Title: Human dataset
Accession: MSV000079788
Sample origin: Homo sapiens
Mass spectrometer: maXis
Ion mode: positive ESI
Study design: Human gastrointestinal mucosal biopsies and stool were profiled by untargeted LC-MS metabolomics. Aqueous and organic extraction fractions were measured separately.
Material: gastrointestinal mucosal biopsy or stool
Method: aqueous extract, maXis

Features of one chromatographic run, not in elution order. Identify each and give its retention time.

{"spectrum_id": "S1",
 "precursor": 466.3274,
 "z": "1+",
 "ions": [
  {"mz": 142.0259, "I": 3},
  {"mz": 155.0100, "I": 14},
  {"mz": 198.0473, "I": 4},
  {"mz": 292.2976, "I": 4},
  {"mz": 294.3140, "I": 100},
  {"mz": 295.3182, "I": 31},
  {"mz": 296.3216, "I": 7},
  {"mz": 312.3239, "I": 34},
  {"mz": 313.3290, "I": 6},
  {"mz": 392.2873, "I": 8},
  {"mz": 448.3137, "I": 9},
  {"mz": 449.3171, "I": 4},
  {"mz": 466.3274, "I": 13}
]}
Likely formula C23H48NO6P ([M+H]+, ion C23H49NO6P+). Likely class: Glycerophospholipids. Confidence 0.96. RT 9.5 min.
Annotated peaks: 155.0100 C3H8O5P+; 292.2976 C20H38N+; 294.3140 C20H40N+; 312.3239 C20H42NO+; 448.3137 C23H47NO5P+; 466.3274 precursor
Structure candidates for C23H48NO6P [M+H]+, most likely first: CCCCCCCCC=CCCCCCCCCNCCOP(=O)(O)OCC(O)CO (in silico), p=9%; none of these, p=91%

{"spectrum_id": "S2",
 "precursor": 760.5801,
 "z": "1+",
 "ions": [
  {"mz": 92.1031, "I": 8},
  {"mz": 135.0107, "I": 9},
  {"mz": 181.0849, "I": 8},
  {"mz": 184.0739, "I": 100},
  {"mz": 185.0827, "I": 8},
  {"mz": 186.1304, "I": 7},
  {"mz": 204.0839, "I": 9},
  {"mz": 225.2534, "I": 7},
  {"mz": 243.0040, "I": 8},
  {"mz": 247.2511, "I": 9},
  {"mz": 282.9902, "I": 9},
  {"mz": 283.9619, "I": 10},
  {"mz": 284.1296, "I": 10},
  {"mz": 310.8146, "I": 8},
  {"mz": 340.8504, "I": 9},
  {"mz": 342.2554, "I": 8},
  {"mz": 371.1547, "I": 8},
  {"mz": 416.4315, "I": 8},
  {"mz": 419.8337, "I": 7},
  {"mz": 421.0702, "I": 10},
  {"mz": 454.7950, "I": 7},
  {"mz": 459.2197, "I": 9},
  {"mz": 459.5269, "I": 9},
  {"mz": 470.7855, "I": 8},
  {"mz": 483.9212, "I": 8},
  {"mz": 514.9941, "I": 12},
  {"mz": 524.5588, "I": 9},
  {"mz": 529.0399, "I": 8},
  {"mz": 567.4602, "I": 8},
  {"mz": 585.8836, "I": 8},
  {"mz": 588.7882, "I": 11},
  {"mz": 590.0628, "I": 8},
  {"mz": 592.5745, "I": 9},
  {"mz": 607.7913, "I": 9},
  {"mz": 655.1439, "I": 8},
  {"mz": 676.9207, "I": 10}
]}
Fragments are those of a phosphatidylcholine. Mass fits PC 34:1, C42H82NO8P, as [M+H]+. RT 12.0 min.
Annotated peaks: 181.0849 C10H13O3+; 243.0040 C9H8O6P+

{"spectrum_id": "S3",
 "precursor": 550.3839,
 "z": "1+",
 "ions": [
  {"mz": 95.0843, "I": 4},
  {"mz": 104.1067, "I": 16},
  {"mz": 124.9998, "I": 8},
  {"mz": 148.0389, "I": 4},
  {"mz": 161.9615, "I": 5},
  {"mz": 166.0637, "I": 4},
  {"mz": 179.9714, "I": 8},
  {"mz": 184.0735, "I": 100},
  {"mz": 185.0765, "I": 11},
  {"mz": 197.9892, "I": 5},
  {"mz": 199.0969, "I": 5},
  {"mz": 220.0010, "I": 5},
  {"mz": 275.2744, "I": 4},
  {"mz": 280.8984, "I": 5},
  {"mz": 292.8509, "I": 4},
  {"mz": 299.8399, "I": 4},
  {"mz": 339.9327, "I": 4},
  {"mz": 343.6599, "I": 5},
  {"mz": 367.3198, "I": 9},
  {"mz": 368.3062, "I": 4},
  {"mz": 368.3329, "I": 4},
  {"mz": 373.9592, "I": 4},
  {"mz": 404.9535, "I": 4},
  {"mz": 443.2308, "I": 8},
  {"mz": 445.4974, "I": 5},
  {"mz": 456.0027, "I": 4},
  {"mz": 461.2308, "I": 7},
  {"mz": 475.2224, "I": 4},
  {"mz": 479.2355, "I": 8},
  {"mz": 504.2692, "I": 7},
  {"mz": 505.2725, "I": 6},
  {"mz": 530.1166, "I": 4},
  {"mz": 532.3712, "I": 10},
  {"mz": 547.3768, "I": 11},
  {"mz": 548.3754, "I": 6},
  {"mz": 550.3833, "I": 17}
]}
[M+H]+ of LPC 20:1, C28H56NO7P (rule-based lipid annotation). RT 9.6 min.
Annotated peaks: 104.1067 C5H14NO+; 124.9998 C2H6O4P+; 148.0389 C8H6NO2+; 199.0969 C10H15O4+; 275.2744 C20H35+; 367.3198 C23H43O3+; 368.3329 C26H42N+; 532.3712 C28H55NO6P+; 550.3833 precursor

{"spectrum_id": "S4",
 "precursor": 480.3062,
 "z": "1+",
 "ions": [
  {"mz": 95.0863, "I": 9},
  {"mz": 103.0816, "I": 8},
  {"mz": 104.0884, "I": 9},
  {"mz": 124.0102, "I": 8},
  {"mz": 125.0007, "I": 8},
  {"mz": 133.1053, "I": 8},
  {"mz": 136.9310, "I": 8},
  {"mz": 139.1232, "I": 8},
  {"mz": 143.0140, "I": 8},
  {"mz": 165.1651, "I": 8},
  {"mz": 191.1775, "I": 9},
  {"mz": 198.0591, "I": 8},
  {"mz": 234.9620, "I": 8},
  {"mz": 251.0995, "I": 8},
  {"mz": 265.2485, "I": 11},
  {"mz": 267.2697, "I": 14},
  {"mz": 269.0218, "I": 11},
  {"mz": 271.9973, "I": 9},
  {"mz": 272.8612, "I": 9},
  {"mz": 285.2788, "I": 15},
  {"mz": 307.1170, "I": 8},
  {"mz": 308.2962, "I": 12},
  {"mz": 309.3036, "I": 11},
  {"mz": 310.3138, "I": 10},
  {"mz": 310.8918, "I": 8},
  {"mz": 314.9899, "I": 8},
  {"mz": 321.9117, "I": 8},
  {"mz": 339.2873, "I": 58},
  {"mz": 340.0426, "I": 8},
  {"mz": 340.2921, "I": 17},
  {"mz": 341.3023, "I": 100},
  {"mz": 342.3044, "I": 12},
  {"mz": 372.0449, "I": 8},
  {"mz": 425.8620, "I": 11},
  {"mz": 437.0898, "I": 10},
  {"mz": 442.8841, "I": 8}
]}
Level 3: LPE 18:1 | C23H46NO7P | [M+H]+. RT 9.2 min.
Annotated peaks: 95.0863 C7H11+; 191.1775 C14H23+; 285.2788 C18H37O2+; 308.2962 C20H38NO+; 339.2873 C21H39O3+; 341.3023 C21H41O3+

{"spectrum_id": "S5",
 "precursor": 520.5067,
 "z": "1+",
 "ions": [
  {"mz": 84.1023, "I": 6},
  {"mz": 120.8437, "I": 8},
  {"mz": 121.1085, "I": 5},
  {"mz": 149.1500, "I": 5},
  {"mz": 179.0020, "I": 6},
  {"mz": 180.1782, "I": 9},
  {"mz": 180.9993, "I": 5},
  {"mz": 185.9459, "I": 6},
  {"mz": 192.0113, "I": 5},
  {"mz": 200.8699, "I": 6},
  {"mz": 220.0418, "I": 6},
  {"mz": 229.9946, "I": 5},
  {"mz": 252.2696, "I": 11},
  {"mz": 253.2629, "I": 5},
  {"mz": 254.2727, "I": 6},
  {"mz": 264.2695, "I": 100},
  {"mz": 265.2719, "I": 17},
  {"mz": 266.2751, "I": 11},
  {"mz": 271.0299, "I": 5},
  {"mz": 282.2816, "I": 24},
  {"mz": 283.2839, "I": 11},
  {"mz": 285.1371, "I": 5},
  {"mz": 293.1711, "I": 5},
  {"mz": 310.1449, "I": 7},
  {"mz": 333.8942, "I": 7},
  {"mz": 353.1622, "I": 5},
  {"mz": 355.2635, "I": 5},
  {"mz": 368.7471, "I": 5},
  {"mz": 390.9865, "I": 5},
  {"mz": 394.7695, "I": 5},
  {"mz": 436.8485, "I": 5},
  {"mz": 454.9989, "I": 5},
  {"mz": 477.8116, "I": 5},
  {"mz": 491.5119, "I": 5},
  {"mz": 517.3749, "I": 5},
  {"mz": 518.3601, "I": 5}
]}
Fragments are those of a ceramide. Mass fits Cer 18:1;O2/16:0, C34H67NO3, as [M+H-H2O]+. RT 13.7 min.
Annotated peaks: 252.2696 C17H34N+; 264.2695 C18H34N+

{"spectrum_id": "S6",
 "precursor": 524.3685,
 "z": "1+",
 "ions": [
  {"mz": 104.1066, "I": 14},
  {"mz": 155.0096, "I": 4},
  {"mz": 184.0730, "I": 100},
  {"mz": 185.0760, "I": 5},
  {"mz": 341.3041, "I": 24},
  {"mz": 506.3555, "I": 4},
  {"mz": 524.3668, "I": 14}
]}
Lipid: LPC 18:0 (C26H54NO7P, [M+H]+). RT 9.4 min.
Annotated peaks: 104.1066 C5H14NO+; 155.0096 C3H8O5P+; 184.0730 C5H15NO4P+; 341.3041 C21H41O3+; 506.3555 C26H53NO6P+; 524.3668 precursor

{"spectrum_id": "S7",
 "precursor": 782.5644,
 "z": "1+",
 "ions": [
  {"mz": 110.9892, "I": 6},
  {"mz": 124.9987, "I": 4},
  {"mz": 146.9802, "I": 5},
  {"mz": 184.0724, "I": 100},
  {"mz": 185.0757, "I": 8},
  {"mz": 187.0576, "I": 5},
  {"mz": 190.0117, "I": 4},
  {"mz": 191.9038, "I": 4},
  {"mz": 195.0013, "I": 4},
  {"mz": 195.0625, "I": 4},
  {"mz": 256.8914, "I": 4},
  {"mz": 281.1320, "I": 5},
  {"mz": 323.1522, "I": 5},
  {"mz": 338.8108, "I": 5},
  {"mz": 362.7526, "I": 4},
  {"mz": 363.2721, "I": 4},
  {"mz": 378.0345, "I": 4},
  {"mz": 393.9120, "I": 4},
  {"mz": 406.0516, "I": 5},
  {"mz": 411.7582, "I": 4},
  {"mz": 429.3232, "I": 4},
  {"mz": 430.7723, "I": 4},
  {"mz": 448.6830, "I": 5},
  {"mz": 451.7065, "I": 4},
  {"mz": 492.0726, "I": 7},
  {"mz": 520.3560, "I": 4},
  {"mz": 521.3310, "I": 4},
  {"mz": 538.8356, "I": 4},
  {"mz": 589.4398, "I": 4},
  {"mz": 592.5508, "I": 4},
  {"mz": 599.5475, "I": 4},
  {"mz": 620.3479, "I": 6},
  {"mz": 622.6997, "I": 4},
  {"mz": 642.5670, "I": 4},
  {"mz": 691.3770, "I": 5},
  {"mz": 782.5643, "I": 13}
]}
The ion is C42H82NNaO8P+. This ion alone may not settle the call. Confidence 0.93. RT 13.1 min.
Annotated peaks: 146.9802 C2H5NaO4P+; 187.0576 C6H12NaO5+; 195.0625 C8H12NaO4+; 599.5475 C37H76O3P+; 782.5643 precursor

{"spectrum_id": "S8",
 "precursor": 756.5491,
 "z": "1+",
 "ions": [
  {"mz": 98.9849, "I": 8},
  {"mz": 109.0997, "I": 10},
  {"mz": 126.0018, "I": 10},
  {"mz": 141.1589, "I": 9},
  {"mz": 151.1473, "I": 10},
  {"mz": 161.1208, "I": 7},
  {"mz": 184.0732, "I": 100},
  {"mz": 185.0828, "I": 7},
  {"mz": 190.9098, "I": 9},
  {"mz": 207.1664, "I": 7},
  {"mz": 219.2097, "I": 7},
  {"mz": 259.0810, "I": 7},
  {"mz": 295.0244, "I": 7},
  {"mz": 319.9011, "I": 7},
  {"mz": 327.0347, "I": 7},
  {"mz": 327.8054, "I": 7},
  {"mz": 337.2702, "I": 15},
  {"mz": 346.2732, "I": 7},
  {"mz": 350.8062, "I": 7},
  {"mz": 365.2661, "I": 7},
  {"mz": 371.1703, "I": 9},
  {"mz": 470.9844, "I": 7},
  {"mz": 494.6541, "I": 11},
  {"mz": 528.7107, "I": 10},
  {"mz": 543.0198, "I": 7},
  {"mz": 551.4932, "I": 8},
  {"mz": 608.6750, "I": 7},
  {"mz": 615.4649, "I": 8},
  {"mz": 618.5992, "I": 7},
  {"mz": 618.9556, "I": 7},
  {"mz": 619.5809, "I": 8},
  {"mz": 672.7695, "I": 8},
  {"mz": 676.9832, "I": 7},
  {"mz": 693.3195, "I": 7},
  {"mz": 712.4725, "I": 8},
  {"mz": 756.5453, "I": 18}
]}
Lipid: PC 34:3 (C42H78NO8P, [M+H]+). RT 13.0 min.
Annotated peaks: 98.9849 H4O4P+; 109.0997 C8H13+; 151.1473 C11H19+; 184.0732 C5H15NO4P+; 219.2097 C16H27+; 337.2702 C21H37O3+; 346.2732 C22H36NO2+; 365.2661 C22H37O4+; 756.5453 precursor

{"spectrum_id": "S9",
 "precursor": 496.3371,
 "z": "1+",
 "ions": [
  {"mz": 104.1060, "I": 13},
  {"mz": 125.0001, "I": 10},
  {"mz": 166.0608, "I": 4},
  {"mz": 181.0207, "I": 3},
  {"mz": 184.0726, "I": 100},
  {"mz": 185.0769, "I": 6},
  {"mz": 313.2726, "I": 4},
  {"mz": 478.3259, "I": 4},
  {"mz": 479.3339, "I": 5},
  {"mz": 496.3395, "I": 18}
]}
LPC 16:0, C24H50NO7P, [M+H]+; lysophosphatidylcholine by its class-specific fragments. RT 9.2 min.
Annotated peaks: 104.1060 C5H14NO+; 125.0001 C2H6O4P+; 184.0726 C5H15NO4P+; 313.2726 C19H37O3+; 496.3395 precursor

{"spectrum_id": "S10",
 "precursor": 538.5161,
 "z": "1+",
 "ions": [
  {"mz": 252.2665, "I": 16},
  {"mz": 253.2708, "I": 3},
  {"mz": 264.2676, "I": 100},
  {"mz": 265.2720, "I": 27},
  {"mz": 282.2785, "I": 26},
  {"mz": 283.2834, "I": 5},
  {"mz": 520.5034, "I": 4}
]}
Fragments are those of a ceramide. Mass fits Cer 18:1;O2/16:0, C34H67NO3, as [M+H]+. RT 13.7 min.
Annotated peaks: 252.2665 C17H34N+; 264.2676 C18H34N+; 282.2785 C18H36NO+; 520.5034 C34H66NO2+
